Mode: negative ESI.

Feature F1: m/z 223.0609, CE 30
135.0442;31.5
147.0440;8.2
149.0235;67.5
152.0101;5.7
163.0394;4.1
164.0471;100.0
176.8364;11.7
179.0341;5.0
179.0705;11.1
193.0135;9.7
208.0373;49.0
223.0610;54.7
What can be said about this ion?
Putatively Sinapic acid (C11H12O5, [M-H]-): C(=CC(=O)O)c1cc(OC)c(O)c(OC)c1. tR 393 s.
Fragment ions: 223.0610 precursor; 193.0135 C9H5O5-; 179.0705 C10H11O3-; 163.0394 C9H7O3- coumarate; 149.0235 C8H5O3-; 135.0442 C8H7O2-

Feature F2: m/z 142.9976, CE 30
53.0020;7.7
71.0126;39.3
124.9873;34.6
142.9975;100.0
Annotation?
The ion is C5H3O5-. (p = 0.91). tR 393 s.
Fragment ions: 142.9975 precursor; 71.0126 C3H3O2-; 53.0020 C3HO-

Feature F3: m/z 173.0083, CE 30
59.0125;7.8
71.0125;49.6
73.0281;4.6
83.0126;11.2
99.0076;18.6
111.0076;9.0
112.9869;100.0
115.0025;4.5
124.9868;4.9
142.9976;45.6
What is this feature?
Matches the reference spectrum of Dehydroascorbic acid. Formula C6H6O6, ion [M-H]-, structure O=C1OC(C(O)CO)C(=O)C1=O. tR 395 s.
Fragment ions: 142.9976 C5H3O5-; 115.0025 C4H3O4-; 112.9869 C4HO4- (piece *C1OC(=O)C(=O)C1=O); 111.0076 C5H3O3-; 99.0076 C4H3O3-; 83.0126 C4H3O2-; 73.0281 C3H5O2-; 71.0125 C3H3O2-; 59.0125 C2H3O2- acetate or sugar cross-ring ion

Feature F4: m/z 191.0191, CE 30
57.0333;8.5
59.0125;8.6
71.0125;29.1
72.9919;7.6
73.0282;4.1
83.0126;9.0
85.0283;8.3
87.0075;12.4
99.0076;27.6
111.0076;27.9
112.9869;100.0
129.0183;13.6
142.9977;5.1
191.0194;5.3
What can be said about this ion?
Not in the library, but it fragments like Dehydroascorbic acid (O=C1OC(C(O)CO)C(=O)C1=O) offset by +18.0106 = +H2O. Ion formula C6H7O7-. Most simply water added: a hydrated form, or a less dehydrated ion of the same compound, position undetermined. The scaffold is a hypothesis. tR 395 s.
Fragment ions: 191.0194 precursor; 142.9977 C5H3O5-; 129.0183 C5H5O4-; 112.9869 C4HO4-; 111.0076 C5H3O3-; 99.0076 C4H3O3-; 87.0075 C3H3O3-; 85.0283 C4H5O2-; 83.0126 C4H3O2-; 73.0282 C3H5O2-; 72.9919 C2HO3-; 71.0125 C3H3O2-; 59.0125 C2H3O2-; 57.0333 C3H5O-

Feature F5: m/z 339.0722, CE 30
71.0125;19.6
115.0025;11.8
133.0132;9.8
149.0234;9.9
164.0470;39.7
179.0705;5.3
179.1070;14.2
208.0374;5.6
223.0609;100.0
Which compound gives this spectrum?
Formula C15H16O9, ion [M-H]-. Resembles Sinapoyl malate (COc1cc(C=CC(=O)OC(CC(=O)O)C(=O)O)cc(OC)c1O) but not peak for peak; possibly an isomer. tR 395 s.
Fragment ions: 223.0609 C11H11O5-; 179.0705 C10H11O3-; 149.0234 C8H5O3-; 133.0132 C4H5O5-; 115.0025 C4H3O4-; 71.0125 C3H3O2-

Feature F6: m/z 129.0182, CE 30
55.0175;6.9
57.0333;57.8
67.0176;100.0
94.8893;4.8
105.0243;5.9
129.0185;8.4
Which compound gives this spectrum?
The ion is C5H5O4-. (p = 1.00). tR 396 s.
Fragment ions: 129.0185 precursor; 67.0176 C4H3O-; 57.0333 C3H5O-; 55.0175 C3H3O-

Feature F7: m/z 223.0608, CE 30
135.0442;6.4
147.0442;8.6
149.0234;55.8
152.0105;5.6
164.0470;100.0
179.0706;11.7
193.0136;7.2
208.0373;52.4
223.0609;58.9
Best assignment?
Sinapic acid, C11H12O5, [M-H]-, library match (level 2). SMILES OC(=O)C=Cc1cc(OC)c(O)c(OC)c1 Regioisomers cannot be ruled out by MS2. May be an in-source fragment of F5. tR 396 s.
Fragment ions: 223.0609 precursor; 193.0136 C9H5O5-; 179.0706 C10H11O3-; 149.0234 C8H5O3-; 147.0442 C9H7O2-; 135.0442 C8H7O2-

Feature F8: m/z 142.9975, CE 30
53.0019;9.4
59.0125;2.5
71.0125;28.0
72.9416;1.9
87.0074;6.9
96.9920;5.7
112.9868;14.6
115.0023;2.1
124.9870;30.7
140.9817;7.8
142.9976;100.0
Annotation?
The ion is C5H3O5-. (p = 1.00). tR 396 s.
Fragment ions: 142.9976 precursor; 115.0023 C4H3O4-; 112.9868 C4HO4-; 96.9920 C4HO3-; 87.0074 C3H3O3-; 71.0125 C3H3O2-; 59.0125 C2H3O2-; 53.0019 C3HO-

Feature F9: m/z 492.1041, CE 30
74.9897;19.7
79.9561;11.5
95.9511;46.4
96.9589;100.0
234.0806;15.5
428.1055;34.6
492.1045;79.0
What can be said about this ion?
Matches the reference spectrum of (Methylsulfinyl)octyl glucosinolate. Formula C16H31NO10S3, ion [M-H]-, structure CS(=O)CCCCCCCCC(=NOS(=O)(=O)O)SC1OC(CO)C(O)C(O)C1O. Stereochemistry is not determined. tR 397 s.
Fragment ions: 492.1045 precursor; 96.9589 HO4S- hydrogen sulfate; 74.9897 C2H3OS-

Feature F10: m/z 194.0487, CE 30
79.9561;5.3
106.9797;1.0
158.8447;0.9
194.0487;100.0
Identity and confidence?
MES, O=S(=O)(O)CCN1CCOCC1; C6H13NO4S, [M-H]-. No standard was run. (p = 0.90). tR 398 s.
Fragment ions: 194.0487 precursor; 106.9797 C2H3O3S-
Candidates for C6H13NO4S [M-H]-, with the chance of each: MES, O=S(=O)(O)CCN1CCOCC1 90%; none of these 10%

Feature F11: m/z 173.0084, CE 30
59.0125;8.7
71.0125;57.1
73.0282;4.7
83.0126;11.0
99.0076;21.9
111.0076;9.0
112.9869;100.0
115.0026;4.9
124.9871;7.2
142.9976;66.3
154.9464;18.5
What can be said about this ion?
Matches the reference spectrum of Dehydroascorbic acid. Formula C6H6O6, ion [M-H]-, structure O=C1OC(C(O)CO)C(=O)C1=O. tR 399 s.
Fragment ions: 142.9976 C5H3O5-; 115.0026 C4H3O4-; 112.9869 C4HO4- (piece *C1OC(=O)C(=O)C1=O); 111.0076 C5H3O3-; 99.0076 C4H3O3-; 83.0126 C4H3O2-; 73.0282 C3H5O2-; 71.0125 C3H3O2-; 59.0125 C2H3O2- acetate or sugar cross-ring ion

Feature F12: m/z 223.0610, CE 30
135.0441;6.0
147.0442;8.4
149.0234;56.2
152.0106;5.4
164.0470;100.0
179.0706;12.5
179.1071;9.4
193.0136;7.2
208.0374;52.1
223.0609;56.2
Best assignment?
Neutral formula C11H12O5 ([M-H]-); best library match Sinapic acid, SMILES COc1cc(C=CC(=O)O)cc(OC)c1O. Isomers are not excluded. tR 399 s.
Fragment ions: 223.0609 precursor; 193.0136 C9H5O5-; 179.0706 C10H11O3-; 149.0234 C8H5O3-; 135.0441 C8H7O2-

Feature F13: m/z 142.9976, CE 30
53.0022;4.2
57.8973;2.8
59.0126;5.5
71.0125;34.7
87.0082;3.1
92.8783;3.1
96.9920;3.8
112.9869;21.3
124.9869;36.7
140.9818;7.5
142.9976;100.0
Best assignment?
The ion is C5H3O5-. (p = 1.00). tR 400 s.
Fragment ions: 142.9976 precursor; 112.9869 C4HO4-; 96.9920 C4HO3-; 87.0082 C3H3O3-; 71.0125 C3H3O2-; 59.0126 C2H3O2-; 53.0022 C3HO-

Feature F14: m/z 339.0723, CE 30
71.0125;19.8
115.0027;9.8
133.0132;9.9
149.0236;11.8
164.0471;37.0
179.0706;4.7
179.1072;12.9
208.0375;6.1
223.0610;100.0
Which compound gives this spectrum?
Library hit: Sinapoyl malate; C15H16O9; [M-H]-; COc1cc(C=CC(=O)OC(CC(=O)O)C(=O)O)cc(OC)c1O. Regioisomers cannot be ruled out by MS2. tR 403 s.
Fragment ions: 179.0706 C10H11O3- (piece *C=Cc1cc(OC)c(O)c(OC)c1); 149.0236 C8H5O3-; 133.0132 C4H5O5- (piece *OC(CC(=O)O)C(=O)O); 115.0027 C4H3O4- (piece *C(CC(=O)O)C(=O)O); 71.0125 C3H3O2-

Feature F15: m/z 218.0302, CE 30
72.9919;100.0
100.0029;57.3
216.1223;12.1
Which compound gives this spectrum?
Level 4: C7H9NO7 | [M-H]-. tR 403 s.
Fragment ions: 100.0029 C3H2NO3-; 72.9919 C2HO3-

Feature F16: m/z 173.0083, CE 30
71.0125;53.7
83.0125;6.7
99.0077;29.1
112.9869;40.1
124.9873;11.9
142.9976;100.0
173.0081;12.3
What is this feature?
Neutral formula C6H6O6 ([M-H]-); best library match Dehydroascorbic acid, SMILES O1C(=O)C(=O)C(=O)C1C(O)CO. tR 404 s.
Fragment ions: 173.0081 precursor; 142.9976 C5H3O5-; 112.9869 C4HO4- (piece *C1OC(=O)C(=O)C1=O); 99.0077 C4H3O3-; 83.0125 C4H3O2-; 71.0125 C3H3O2-

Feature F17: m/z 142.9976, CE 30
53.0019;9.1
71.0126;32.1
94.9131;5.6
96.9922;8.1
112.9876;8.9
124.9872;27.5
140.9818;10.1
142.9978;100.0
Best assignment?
The ion is C5H3O5-. (p = 0.91). tR 404 s.
Fragment ions: 142.9978 precursor; 112.9876 C4HO4-; 96.9922 C4HO3-; 71.0126 C3H3O2-; 53.0019 C3HO-

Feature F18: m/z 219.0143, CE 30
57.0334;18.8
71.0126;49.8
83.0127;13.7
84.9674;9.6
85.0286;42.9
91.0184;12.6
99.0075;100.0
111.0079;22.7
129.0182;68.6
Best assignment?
The ion is C7H7O8-. (p = 0.99). tR 404 s.
Fragment ions: 129.0182 C5H5O4-; 111.0079 C5H3O3-; 99.0075 C4H3O3-; 85.0286 C4H5O2-; 83.0127 C4H3O2-; 71.0126 C3H3O2-; 57.0334 C3H5O-

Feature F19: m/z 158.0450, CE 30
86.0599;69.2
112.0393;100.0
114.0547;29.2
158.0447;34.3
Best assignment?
The ion is C6H8NO4-. (p = 1.00). tR 404 s.
Fragment ions: 158.0447 precursor; 114.0547 C5H8NO2-; 112.0393 C5H6NO2-; 86.0599 C4H8NO-

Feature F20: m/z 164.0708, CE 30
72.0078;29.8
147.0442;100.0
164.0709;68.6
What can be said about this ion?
Phenylalanine, NC(Cc1ccccc1)C(=O)O; C9H11NO2, [M-H]-. No standard was run. Class: Carboxylic acids and derivatives. (p = 0.97). tR 409 s.
Fragment ions: 164.0709 precursor; 147.0442 C9H7O2-; 72.0078 C2H2NO2-
Candidates for C9H11NO2 [M-H]-, with the chance of each: Phenylalanine, NC(Cc1ccccc1)C(=O)O 97%; none of these 3%

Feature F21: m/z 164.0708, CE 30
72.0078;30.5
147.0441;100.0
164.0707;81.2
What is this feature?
Likely formula C9H11NO2 ([M-H]-, ion C9H10NO2-). (p = 0.98). tR 413 s.
Fragment ions: 164.0707 precursor; 147.0441 C9H7O2-; 72.0078 C2H2NO2-
Candidates for C9H11NO2 [M-H]-, with the chance of each: Phenylalanine, NC(Cc1ccccc1)C(=O)O 14%; none of these 86%

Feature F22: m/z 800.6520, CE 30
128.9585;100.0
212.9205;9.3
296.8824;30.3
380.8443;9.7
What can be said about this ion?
Unassigned. tR 415 s.

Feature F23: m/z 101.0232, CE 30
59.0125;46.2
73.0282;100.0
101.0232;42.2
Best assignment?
The ion is C4H5O3-. (p = 0.91). tR 417 s.
Fragment ions: 101.0232 precursor; 73.0282 C3H5O2-; 59.0125 C2H3O2-

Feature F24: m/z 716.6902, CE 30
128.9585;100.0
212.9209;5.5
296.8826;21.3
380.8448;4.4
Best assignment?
Unknown. tR 418 s.

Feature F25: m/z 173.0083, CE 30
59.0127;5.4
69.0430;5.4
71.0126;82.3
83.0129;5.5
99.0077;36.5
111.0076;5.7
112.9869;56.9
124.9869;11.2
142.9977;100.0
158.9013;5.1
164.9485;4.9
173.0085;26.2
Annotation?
Dehydroascorbic acid, C6H6O6, [M-H]-, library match (level 2). SMILES O=C1OC(C(O)CO)C(=O)C1=O A positional isomer or stereoisomer could give the same spectrum. tR 418 s.
Fragment ions: 173.0085 precursor; 142.9977 C5H3O5-; 112.9869 C4HO4- (piece *C1OC(=O)C(=O)C1=O); 111.0076 C5H3O3-; 99.0077 C4H3O3-; 83.0129 C4H3O2-; 71.0126 C3H3O2-; 59.0127 C2H3O2- acetate or sugar cross-ring ion

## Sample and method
Organism or sample type: Arabidopsis thaliana
Mass spectrometer: Thermo Q Exactive HF hybrid Orbitrap
This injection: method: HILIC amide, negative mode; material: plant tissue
Data set: Arabidopsis Nit1 knockout metabolomics
Accession: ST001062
